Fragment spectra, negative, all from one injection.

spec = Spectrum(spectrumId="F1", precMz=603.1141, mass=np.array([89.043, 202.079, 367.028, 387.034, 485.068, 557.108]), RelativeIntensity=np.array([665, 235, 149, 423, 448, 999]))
No annotation.

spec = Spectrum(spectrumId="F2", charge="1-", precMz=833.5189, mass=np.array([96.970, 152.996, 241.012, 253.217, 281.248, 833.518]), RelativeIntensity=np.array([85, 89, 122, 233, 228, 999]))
PI 16:1_18:1, C43H79O13P, [M-H]-; phosphatidylinositol by its class-specific fragments.
Peak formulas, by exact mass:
- 96.970 = H2O4P-
- 152.996 = C3H6O5P-
- 241.012 = C6H10O8P-
- 253.217 = C16H29O2-
- 281.248 = C18H33O2-
- 833.518 = C43H78O13P- (precursor)

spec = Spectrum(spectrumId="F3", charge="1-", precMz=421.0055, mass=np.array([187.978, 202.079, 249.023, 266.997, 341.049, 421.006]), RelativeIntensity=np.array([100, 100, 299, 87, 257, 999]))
Ion C18H13O8S2-, likely [M-H]- of C18H14O8S2; structure open. (p = 0.98).
Peak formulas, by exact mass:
- 187.978 = C6H4O5S-•
- 249.023 = C12H9O4S-
- 266.997 = C11H7O6S-
- 341.049 = C18H13O5S- (loss of SO3)
- 421.006 = C18H13O8S2- (precursor)
Candidates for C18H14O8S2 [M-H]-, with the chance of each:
- 4-[4-(4-sulfophenoxy)phenoxy]benzenesulfonic acid, O=S(=O)(O)c1ccc(Oc2ccc(Oc3ccc(S(=O)(=O)O)cc3)cc2)cc1 0.11
- O=S(=O)(O)c1cc(Oc2ccc(S(=O)(=O)c3ccc(O)cc3)cc2)ccc1O (in silico) 0.04
- something else 0.85

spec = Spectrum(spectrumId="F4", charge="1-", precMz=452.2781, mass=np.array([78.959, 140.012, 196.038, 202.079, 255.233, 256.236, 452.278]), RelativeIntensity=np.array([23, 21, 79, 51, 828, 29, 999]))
Lipid: LPE 16:0 (C21H44NO7P, [M-H]-).
Peak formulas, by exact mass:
- 196.038 = C5H11NO5P-
- 255.233 = C16H31O2-
- 452.278 = C21H43NO7P- (precursor)

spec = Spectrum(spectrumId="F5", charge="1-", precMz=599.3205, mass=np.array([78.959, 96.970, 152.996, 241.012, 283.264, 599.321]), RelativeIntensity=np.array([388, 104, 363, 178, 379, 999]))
Level 3: LPI 18:0 | C27H53O12P | [M-H]-.
Peak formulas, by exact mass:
- 78.959 = O3P-
- 96.970 = H2O4P-
- 152.996 = C3H6O5P-
- 241.012 = C6H10O8P-
- 283.264 = C18H35O2-
- 599.321 = C27H52O12P- (precursor)

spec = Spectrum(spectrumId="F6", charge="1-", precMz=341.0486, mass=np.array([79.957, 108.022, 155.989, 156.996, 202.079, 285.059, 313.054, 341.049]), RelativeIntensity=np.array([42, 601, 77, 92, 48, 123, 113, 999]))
Ion C18H13O5S-, likely [M-H]- of C18H14O5S; structure open. (p = 0.95).
Peak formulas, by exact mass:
- 108.022 = C6H4O2-•
- 155.989 = C6H4O3S-•
- 156.996 = C6H5O3S-
- 285.059 = C16H13O3S- (loss of C2O2)
- 313.054 = C17H13O4S- (loss of CO)
- 341.049 = C18H13O5S- (precursor)
Candidates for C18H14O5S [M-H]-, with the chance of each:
- 4-[4-(4-hydroxyphenyl)sulfonylphenoxy]phenol, O=S(=O)(c1ccc(O)cc1)c1ccc(Oc2ccc(O)cc2)cc1 0.36
- something else 0.64

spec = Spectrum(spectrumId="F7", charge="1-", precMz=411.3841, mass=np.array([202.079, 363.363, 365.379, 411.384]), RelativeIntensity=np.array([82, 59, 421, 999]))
The ion is C26H51O3-. (p = 1.00).
Peak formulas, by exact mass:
- 363.363 = C25H47O- (loss of CH4O2)
- 365.379 = C25H49O- (loss of CH2O2)
- 411.384 = C26H51O3- (precursor)

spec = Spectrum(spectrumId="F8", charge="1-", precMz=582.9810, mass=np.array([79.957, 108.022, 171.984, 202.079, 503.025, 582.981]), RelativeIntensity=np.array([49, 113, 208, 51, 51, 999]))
Ion C24H16NaO10S3-, likely [M+Na-2H]- of C24H18O10S3; structure open. This ion alone may not settle the call. (p = 0.91).
Peak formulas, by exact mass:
- 108.022 = C6H4O2-•
- 171.984 = C6H4O4S-•
- 503.025 = C24H16NaO7S2- (loss of SO3)
- 582.981 = C24H16NaO10S3- (precursor)

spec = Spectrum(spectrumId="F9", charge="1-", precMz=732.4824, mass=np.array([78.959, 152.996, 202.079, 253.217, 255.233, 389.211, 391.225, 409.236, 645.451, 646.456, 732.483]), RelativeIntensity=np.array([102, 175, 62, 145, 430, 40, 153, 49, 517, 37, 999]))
Level 3: PS 16:0_16:1 | C38H72NO10P | [M-H]-.
Peak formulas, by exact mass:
- 78.959 = O3P-
- 152.996 = C3H6O5P-
- 253.217 = C16H29O2-
- 255.233 = C16H31O2-
- 389.211 = C19H34O6P-
- 391.225 = C19H36O6P-
- 409.236 = C19H38O7P-
- 645.451 = C35H66O8P- (loss of C3H5NO2)
- 732.483 = C38H71NO10P- (precursor)

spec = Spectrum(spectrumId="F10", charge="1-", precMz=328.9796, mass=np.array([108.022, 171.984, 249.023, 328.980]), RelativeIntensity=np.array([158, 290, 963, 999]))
Ion C12H9O7S2-, likely [M-H]- of C12H10O7S2; structure open. (p = 1.00).
Peak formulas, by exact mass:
- 108.022 = C6H4O2-•
- 171.984 = C6H4O4S-•
- 249.023 = C12H9O4S- (loss of SO3)
- 328.980 = C12H9O7S2- (precursor)
Candidates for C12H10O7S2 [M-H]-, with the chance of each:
- 4-(4-sulfophenoxy)benzenesulfonic acid, O=S(=O)(O)c1ccc(Oc2ccc(S(=O)(=O)O)cc2)cc1 0.46
- something else 0.54

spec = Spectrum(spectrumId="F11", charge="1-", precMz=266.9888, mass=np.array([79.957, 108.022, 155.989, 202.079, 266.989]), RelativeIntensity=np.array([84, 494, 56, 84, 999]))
Ion C12H8ClO3S-, likely [M-H]- of C12H9ClO3S; structure open. (p = 0.99).
Peak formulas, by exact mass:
- 108.022 = C6H4O2-•
- 155.989 = C6H4O3S-•
- 266.989 = C12H8ClO3S- (precursor)
Candidates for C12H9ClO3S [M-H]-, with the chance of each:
- 4-(4-chlorophenyl)sulfonylphenol, O=S(=O)(c1ccc(O)cc1)c1ccc(Cl)cc1 0.16
- 2-(4-chlorophenyl)sulfonylphenol, O=S(=O)(c1ccc(Cl)cc1)c1ccccc1O (in silico) 0.04
- something else 0.80

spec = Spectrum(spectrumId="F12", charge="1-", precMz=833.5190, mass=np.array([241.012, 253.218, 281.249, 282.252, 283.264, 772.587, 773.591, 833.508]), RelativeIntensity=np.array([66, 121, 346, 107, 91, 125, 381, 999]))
PI 16:1_18:1, C43H79O13P, [M-H]-; phosphatidylinositol by its class-specific fragments.
Peak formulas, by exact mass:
- 241.012 = C6H10O8P-
- 253.218 = C16H29O2-
- 281.249 = C18H33O2-
- 283.264 = C18H35O2-

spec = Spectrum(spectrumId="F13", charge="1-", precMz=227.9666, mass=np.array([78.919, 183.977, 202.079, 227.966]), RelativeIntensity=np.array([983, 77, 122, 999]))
Ion C8H7BrNO2-, likely [M-H]- of C8H8BrNO2; structure open. (p = 0.99).
Peak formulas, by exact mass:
- 78.919 = Br-
- 183.977 = C7H7BrN- (loss of CO2)
- 227.966 = C8H7BrNO2- (precursor)

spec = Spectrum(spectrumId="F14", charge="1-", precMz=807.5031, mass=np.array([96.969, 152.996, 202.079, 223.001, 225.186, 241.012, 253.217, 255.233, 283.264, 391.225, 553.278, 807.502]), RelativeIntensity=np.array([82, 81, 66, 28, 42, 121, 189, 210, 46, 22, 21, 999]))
PI 16:0_16:1, C41H77O13P, [M-H]-; phosphatidylinositol by its class-specific fragments. Double-bond positions are not determined.
Peak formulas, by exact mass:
- 96.969 = H2O4P-
- 152.996 = C3H6O5P-
- 223.001 = C6H8O7P-
- 225.186 = C14H25O2-
- 241.012 = C6H10O8P-
- 253.217 = C16H29O2-
- 255.233 = C16H31O2-
- 283.264 = C18H35O2-
- 391.225 = C19H36O6P-
- 553.278 = C25H46O11P-
- 807.502 = C41H76O13P- (precursor)

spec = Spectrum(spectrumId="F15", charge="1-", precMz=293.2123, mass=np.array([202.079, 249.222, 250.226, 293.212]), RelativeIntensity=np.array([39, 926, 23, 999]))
Ion C18H29O3-, likely [M-H]- of C18H30O3; structure open. (p = 0.99).
Peak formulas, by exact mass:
- 249.222 = C17H29O- (loss of CO2)
- 293.212 = C18H29O3- (precursor)

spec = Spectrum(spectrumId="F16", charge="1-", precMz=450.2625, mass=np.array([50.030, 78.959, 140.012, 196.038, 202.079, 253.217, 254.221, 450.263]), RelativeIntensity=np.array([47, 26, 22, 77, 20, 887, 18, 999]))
LPE 16:1, C21H42NO7P, [M-H]-; lysophosphatidylethanolamine by its class-specific fragments.
Peak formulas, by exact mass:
- 196.038 = C5H11NO5P-
- 253.217 = C16H29O2-
- 450.263 = C21H41NO7P- (precursor)

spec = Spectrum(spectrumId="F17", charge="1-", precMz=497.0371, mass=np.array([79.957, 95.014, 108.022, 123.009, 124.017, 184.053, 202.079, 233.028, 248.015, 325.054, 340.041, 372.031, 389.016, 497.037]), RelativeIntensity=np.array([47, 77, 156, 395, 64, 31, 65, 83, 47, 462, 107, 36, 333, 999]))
Ion C24H17O8S2-, likely [M-H]- of C24H18O8S2; structure open. Likely class: Benzene and substituted derivatives. (p = 0.99).
Peak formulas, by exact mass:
- 95.014 = C5H3O2-
- 108.022 = C6H4O2-•
- 124.017 = C6H4O3-•
- 233.028 = C12H9O3S-
- 248.015 = C12H8O4S-•
- 325.054 = C18H13O4S-
- 340.041 = C18H12O5S-•
- 389.016 = C18H13O6S2-
- 497.037 = C24H17O8S2- (precursor)
Candidates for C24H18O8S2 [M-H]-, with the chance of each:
- O=S(=O)(c1ccc(-c2ccc(S(=O)(=O)c3cc(O)ccc3O)cc2)cc1)c1cc(O)ccc1O 0.10
- O=S(=O)(c1ccc(O)cc1)c1ccc(Oc2ccc(S(=O)(=O)c3ccc(O)c(O)c3)cc2)cc1 (in silico) 0.06
- something else 0.84

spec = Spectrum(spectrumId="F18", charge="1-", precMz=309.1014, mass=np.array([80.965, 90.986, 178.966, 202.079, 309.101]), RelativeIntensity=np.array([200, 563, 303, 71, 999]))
Ion C12H21O7S-, likely [M-H]- of C12H22O7S; structure open. (p = 1.00).
Peak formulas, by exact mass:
- 80.965 = HO3S-
- 90.986 = C2H3O2S-
- 178.966 = C4H3O6S-
- 309.101 = C12H21O7S- (precursor)
Candidates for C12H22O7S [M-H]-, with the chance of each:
- 4-(2-ethylhexoxy)-4-oxo-2-sulfobutanoic acid, CCCCC(CC)COC(=O)CC(C(=O)O)S(=O)(=O)O 0.16
- 4-(2-ethylhexoxy)-4-oxo-3-sulfobutanoic acid, CCCCC(CC)COC(=O)C(CC(=O)O)S(=O)(=O)O 0.12
- 4-octoxy-4-oxo-3-sulfobutanoic acid, CCCCCCCCOC(=O)C(CC(=O)O)S(=O)(=O)O 0.08
- 4-octan-2-yloxy-4-oxo-3-sulfobutanoic acid, CCCCCCC(C)OC(=O)C(CC(=O)O)S(=O)(=O)O 0.05
- something else 0.59

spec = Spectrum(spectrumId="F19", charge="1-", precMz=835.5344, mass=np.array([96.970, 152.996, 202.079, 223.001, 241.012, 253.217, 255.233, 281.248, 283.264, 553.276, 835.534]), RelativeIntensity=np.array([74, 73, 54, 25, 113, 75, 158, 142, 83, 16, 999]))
[M-H]- of PI 34:1, C43H81O13P (rule-based lipid annotation).
Peak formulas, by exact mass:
- 96.970 = H2O4P-
- 152.996 = C3H6O5P-
- 223.001 = C6H8O7P-
- 241.012 = C6H10O8P-
- 253.217 = C16H29O2-
- 255.233 = C16H31O2-
- 281.248 = C18H33O2-
- 283.264 = C18H35O2-
- 835.534 = C43H80O13P- (precursor)

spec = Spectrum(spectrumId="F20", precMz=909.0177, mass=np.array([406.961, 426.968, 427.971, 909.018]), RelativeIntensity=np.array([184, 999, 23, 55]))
No annotation.

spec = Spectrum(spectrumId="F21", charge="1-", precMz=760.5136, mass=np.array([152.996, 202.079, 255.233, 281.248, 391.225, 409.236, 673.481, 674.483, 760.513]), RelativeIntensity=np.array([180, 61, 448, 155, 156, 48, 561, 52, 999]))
phosphatidylserine; PS 16:0_18:1; C40H76NO10P; [M-H]-. Double-bond positions are not determined.
Peak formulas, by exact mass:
- 152.996 = C3H6O5P-
- 255.233 = C16H31O2-
- 281.248 = C18H33O2-
- 391.225 = C19H36O6P-
- 409.236 = C19H38O7P-
- 673.481 = C37H70O8P- (loss of C3H5NO2)
- 760.513 = C40H75NO10P- (precursor)

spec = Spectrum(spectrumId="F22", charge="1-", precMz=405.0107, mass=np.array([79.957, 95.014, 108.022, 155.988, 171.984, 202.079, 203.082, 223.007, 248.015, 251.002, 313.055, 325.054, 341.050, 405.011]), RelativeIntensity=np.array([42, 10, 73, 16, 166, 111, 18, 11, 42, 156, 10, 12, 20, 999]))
Ion C18H13O7S2-, likely [M-H]- of C18H14O7S2; structure open. (p = 0.97).
Peak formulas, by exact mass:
- 95.014 = C5H3O2-
- 108.022 = C6H4O2-•
- 171.984 = C6H4O4S-•
- 223.007 = C10H7O4S-
- 248.015 = C12H8O4S-•
- 251.002 = C11H7O5S-
- 313.055 = C17H13O4S- (loss of CO3S)
- 325.054 = C18H13O4S- (loss of SO3)
- 341.050 = C18H13O5S- (loss of O2S)
- 405.011 = C18H13O7S2- (precursor)
Candidates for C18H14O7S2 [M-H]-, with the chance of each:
- 2,4-bis[(4-hydroxyphenyl)sulfonyl]phenol, O=S(=O)(c1ccc(O)cc1)c1ccc(O)c(S(=O)(=O)c2ccc(O)cc2)c1 0.18
- O=S(=O)(O)c1ccc(Oc2ccc(S(=O)(=O)c3ccc(O)cc3)cc2)cc1 (in silico) 0.14
- O=S(=O)(Oc1ccc(S(=O)(=O)c2ccc(O)cc2)cc1)c1ccc(O)cc1 0.07
- something else 0.61

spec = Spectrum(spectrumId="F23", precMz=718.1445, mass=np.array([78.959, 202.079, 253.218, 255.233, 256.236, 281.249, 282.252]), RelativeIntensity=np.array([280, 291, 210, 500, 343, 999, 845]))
Unassigned.

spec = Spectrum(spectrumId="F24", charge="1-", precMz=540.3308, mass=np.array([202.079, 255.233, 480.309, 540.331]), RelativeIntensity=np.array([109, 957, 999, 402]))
The ion is C25H51NO9P-. Likely class: Glycerophospholipids. (p = 1.00).
Peak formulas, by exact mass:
- 255.233 = C16H31O2-
- 480.309 = C23H47NO7P- (loss of C2H4O2)
- 540.331 = C25H51NO9P- (precursor)

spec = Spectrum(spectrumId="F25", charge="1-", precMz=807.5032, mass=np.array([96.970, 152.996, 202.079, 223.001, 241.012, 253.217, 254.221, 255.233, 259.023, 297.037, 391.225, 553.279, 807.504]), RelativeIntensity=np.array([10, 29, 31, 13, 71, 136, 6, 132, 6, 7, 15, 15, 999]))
Level 3: PI 16:0_16:1 | C41H77O13P | [M-H]-.
Peak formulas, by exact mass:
- 96.970 = H2O4P-
- 152.996 = C3H6O5P-
- 223.001 = C6H8O7P-
- 241.012 = C6H10O8P-
- 253.217 = C16H29O2-
- 255.233 = C16H31O2-
- 259.023 = C6H12O9P-
- 297.037 = C9H14O9P-
- 391.225 = C19H36O6P-
- 553.279 = C25H46O11P-
- 807.504 = C41H76O13P- (precursor)

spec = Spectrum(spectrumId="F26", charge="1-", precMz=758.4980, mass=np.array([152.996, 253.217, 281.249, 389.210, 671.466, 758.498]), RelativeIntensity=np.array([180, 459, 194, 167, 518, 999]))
Lipid: PS 16:1_18:1 (C40H74NO10P, [M-H]-).
Peak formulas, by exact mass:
- 152.996 = C3H6O5P-
- 253.217 = C16H29O2-
- 281.249 = C18H33O2-
- 389.210 = C19H34O6P-
- 671.466 = C37H68O8P- (loss of C3H5NO2)
- 758.498 = C40H73NO10P- (precursor)

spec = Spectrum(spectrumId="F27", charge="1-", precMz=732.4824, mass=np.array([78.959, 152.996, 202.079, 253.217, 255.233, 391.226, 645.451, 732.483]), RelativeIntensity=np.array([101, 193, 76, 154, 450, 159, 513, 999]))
phosphatidylserine; PS 16:0_16:1; C38H72NO10P; [M-H]-.
Peak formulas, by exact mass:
- 78.959 = O3P-
- 152.996 = C3H6O5P-
- 253.217 = C16H29O2-
- 255.233 = C16H31O2-
- 391.226 = C19H36O6P-
- 645.451 = C35H66O8P- (loss of C3H5NO2)
- 732.483 = C38H71NO10P- (precursor)

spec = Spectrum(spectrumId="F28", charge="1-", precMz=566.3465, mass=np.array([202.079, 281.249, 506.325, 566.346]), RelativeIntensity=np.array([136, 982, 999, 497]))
Ion C27H53NO9P-, likely [M+HCOO]- of C26H52NO7P; structure open. Likely class: Glycerophospholipids. (p = 0.97).
Peak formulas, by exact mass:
- 281.249 = C18H33O2-
- 506.325 = C25H49NO7P- (loss of C2H4O2)
- 566.346 = C27H53NO9P- (precursor)

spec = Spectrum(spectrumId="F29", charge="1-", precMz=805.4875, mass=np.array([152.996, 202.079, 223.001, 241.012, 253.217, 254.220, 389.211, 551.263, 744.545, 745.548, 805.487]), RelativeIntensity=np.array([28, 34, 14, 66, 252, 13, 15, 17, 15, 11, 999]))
Lipid: PI 16:1_16:1 (C41H75O13P, [M-H]-).
Peak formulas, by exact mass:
- 152.996 = C3H6O5P-
- 223.001 = C6H8O7P-
- 241.012 = C6H10O8P-
- 253.217 = C16H29O2-
- 389.211 = C19H34O6P-
- 551.263 = C25H44O11P-
- 805.487 = C41H74O13P- (precursor)

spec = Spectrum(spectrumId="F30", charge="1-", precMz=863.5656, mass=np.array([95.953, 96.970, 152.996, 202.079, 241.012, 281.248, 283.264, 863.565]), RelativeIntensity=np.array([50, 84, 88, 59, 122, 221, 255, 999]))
PI 18:0_18:1, C45H85O13P, [M-H]-; phosphatidylinositol by its class-specific fragments.
Peak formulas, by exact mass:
- 96.970 = H2O4P-
- 152.996 = C3H6O5P-
- 241.012 = C6H10O8P-
- 281.248 = C18H33O2-
- 283.264 = C18H35O2-
- 863.565 = C45H84O13P- (precursor)

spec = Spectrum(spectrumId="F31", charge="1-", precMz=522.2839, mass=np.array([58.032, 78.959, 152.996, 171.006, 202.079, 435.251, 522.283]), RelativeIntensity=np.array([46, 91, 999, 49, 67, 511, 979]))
[M-H]- of LPS 18:1, C24H46NO9P. (p = 0.93).
Peak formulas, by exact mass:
- 78.959 = O3P-
- 152.996 = C3H6O5P-
- 171.006 = C3H8O6P-
- 435.251 = C21H40O7P- (loss of C3H5NO2)
- 522.283 = C24H45NO9P- (precursor)

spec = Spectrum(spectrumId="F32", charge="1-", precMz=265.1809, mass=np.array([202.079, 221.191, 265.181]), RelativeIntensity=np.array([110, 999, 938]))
Ion C16H25O3-, likely [M-H]- of C16H26O3; structure open. (p = 0.99).
Peak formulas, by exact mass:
- 221.191 = C15H25O- (loss of CO2)
- 265.181 = C16H25O3- (precursor)

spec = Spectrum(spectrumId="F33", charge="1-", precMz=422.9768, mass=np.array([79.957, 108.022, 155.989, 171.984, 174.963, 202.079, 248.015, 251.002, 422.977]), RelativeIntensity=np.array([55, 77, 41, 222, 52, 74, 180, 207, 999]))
Ion C18H12ClO6S2-, likely [M-H]- of C18H13ClO6S2; structure open. Likely class: Benzene and substituted derivatives. (p = 0.97).
Peak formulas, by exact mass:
- 108.022 = C6H4O2-•
- 155.989 = C6H4O3S-•
- 171.984 = C6H4O4S-•
- 174.963 = C6H4ClO2S-
- 248.015 = C12H8O4S-•
- 251.002 = C11H7O5S-
- 422.977 = C18H12ClO6S2- (precursor)
Candidates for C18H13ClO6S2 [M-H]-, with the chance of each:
- O=S(=O)(O)c1ccc(Oc2ccc(S(=O)(=O)c3ccc(Cl)cc3)cc2)cc1 (in silico) 0.21
- something else 0.79
